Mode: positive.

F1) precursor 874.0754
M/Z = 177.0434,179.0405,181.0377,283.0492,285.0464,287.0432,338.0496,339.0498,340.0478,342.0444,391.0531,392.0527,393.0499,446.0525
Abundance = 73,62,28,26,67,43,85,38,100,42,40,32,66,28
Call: Unknown. Retention time: 129 s.

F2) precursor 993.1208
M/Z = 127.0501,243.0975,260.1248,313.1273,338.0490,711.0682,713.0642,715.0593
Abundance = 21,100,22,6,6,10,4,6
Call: Not annotated. Retention time: 39 s.

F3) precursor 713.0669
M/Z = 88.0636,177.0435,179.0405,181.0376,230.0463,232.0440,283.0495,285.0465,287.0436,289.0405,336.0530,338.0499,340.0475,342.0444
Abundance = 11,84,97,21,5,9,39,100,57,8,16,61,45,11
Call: No confident match or formula. Retention time: 95 s.

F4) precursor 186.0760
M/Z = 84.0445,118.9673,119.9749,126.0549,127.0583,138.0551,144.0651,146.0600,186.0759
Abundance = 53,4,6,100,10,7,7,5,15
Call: The ion is C8H12NO4+. Retention time: 47 s.
Assigned peaks: m/z 84.0445 C4H6NO+ | m/z 126.0549 C6H8NO2+ (loss of C2H4O2) | m/z 138.0551 C7H8NO2+ (loss of CH4O2) | m/z 144.0651 C6H10NO3+ (loss of C2H2O) | m/z 186.0759 C8H12NO4+ (precursor)

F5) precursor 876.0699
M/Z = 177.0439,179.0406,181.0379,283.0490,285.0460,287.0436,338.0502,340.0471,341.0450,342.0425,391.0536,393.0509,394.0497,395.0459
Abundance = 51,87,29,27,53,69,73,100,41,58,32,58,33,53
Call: No annotation. Retention time: 82 s.

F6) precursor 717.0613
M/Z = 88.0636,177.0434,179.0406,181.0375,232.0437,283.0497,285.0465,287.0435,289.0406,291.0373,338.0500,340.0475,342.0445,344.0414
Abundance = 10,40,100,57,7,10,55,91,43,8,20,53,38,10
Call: Not annotated. Retention time: 95 s.

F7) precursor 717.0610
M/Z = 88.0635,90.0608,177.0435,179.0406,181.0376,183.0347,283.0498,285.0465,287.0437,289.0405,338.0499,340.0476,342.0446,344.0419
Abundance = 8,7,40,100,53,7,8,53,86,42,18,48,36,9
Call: No annotation. Retention time: 64 s.

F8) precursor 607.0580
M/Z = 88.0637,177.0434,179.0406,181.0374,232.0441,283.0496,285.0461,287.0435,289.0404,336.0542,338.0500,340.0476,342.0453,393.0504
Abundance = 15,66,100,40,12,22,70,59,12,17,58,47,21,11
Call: No annotation. Retention time: 158 s.

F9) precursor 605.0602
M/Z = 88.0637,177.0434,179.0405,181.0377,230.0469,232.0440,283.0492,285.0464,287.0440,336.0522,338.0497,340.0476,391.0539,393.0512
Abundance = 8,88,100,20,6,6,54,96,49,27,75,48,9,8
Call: No annotation. Retention time: 34 s.

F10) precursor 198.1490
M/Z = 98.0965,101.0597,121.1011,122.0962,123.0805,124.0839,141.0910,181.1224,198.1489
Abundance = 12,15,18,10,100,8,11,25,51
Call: The ion is C11H20NO2+. Retention time: 189 s.
Assigned peaks: m/z 98.0965 C6H12N+ | m/z 101.0597 C5H9O2+ (loss of C6H11N) | m/z 121.1011 C9H13+ (loss of C2H7NO2) | m/z 122.0962 C8H12N+ (loss of C3H8O2) | m/z 123.0805 C8H11O+ (loss of C3H9NO) | m/z 141.0910 C8H13O2+ (loss of C3H7N) | m/z 181.1224 C11H17O2+ (loss of NH3) | m/z 198.1489 C11H20NO2+ (precursor)

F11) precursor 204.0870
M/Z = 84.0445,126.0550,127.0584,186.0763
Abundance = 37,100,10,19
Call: The ion is C8H14NO5+. Likely class: Organooxygen compounds. Retention time: 45 s.
Assigned peaks: m/z 84.0445 C4H6NO+ | m/z 126.0550 C6H8NO2+ (loss of C2H6O3) | m/z 186.0763 C8H12NO4+ (loss of H2O)

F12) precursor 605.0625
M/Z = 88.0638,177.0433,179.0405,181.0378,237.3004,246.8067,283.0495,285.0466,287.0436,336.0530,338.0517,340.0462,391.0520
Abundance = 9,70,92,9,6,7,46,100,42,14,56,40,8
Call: Unknown. Retention time: 80 s.

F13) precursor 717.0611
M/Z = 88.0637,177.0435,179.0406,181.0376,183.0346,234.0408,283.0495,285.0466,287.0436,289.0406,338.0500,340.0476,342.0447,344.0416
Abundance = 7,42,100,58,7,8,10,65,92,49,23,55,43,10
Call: No confident match or formula. Retention time: 34 s.

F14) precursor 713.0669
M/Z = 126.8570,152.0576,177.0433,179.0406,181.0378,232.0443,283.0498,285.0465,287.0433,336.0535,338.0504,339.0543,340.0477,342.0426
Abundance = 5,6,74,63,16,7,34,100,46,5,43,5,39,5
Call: Not annotated. Retention time: 171 s.

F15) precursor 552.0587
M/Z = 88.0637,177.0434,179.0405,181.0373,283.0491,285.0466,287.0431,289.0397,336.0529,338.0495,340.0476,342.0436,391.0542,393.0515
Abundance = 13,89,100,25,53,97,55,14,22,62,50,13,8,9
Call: No confident match or formula. Retention time: 159 s.

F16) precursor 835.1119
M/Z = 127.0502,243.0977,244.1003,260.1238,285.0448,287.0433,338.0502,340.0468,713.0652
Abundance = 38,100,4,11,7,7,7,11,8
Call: Unknown. Retention time: 38 s.

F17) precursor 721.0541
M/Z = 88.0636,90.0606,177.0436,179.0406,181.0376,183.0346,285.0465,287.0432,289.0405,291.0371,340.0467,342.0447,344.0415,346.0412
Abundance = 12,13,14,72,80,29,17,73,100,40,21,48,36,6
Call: Unknown. Retention time: 50 s.

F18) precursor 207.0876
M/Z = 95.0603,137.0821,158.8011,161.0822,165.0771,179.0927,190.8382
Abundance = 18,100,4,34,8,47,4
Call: The ion is C9H11N4O2+. Retention time: 21 s.
Assigned peaks: m/z 95.0603 C5H7N2+ | m/z 137.0821 C6H9N4+ (loss of C3H2O2) | m/z 161.0822 C8H9N4+ (loss of CH2O2) | m/z 165.0771 C7H9N4O+ (loss of C2H2O) | m/z 179.0927 C8H11N4O+ (loss of CO)

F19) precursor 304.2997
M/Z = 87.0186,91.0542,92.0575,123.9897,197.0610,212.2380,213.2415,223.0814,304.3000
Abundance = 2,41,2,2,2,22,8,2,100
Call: Benzododecinium, CCCCCCCCCCCC[N+](C)(C)Cc1ccccc1 or a close isomer (C21H38N, [M]+). Likely class: Benzene and substituted derivatives. Retention time: 204 s.
Assigned peaks: m/z 91.0542 C7H7+ | m/z 212.2380 C14H30N+ (loss of C7H8) | m/z 304.3000 C21H38N+ (precursor)
Structure candidates for C21H38N [M]+, most likely first: Benzododecinium, CCCCCCCCCCCC[N+](C)(C)Cc1ccccc1, p=0.94 | other, p=0.06

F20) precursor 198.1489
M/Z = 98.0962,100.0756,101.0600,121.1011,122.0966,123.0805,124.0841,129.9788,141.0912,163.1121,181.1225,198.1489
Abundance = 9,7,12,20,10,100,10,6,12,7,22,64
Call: The ion is C11H20NO2+. Retention time: 207 s.
Assigned peaks: m/z 98.0962 C6H12N+ | m/z 100.0756 C5H10NO+ (loss of C6H10O) | m/z 101.0600 C5H9O2+ (loss of C6H11N) | m/z 121.1011 C9H13+ (loss of C2H7NO2) | m/z 122.0966 C8H12N+ (loss of C3H8O2) | m/z 123.0805 C8H11O+ (loss of C3H9NO) | m/z 141.0912 C8H13O2+ (loss of C3H7N) | m/z 163.1121 C11H15O+ (loss of H2O + NH3) | m/z 181.1225 C11H17O2+ (loss of NH3) | m/z 198.1489 C11H20NO2+ (precursor)

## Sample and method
Source: Homo sapiens
Acquired on: Q Exactive
Preparation in this study: Methanol sputum extracts re-extracted with water/methanol 4:1, centrifuged; Vanquish UHPLC, Kinetex HILIC column, Q Exactive, positive mode, DDA MS/MS.
Material: sputum
Clinical group: cystic fibrosis
Extract: methanol, then water/methanol 4:1
Method: HILIC positive DDA Q Exactive
Treatment: tobramycin
Title: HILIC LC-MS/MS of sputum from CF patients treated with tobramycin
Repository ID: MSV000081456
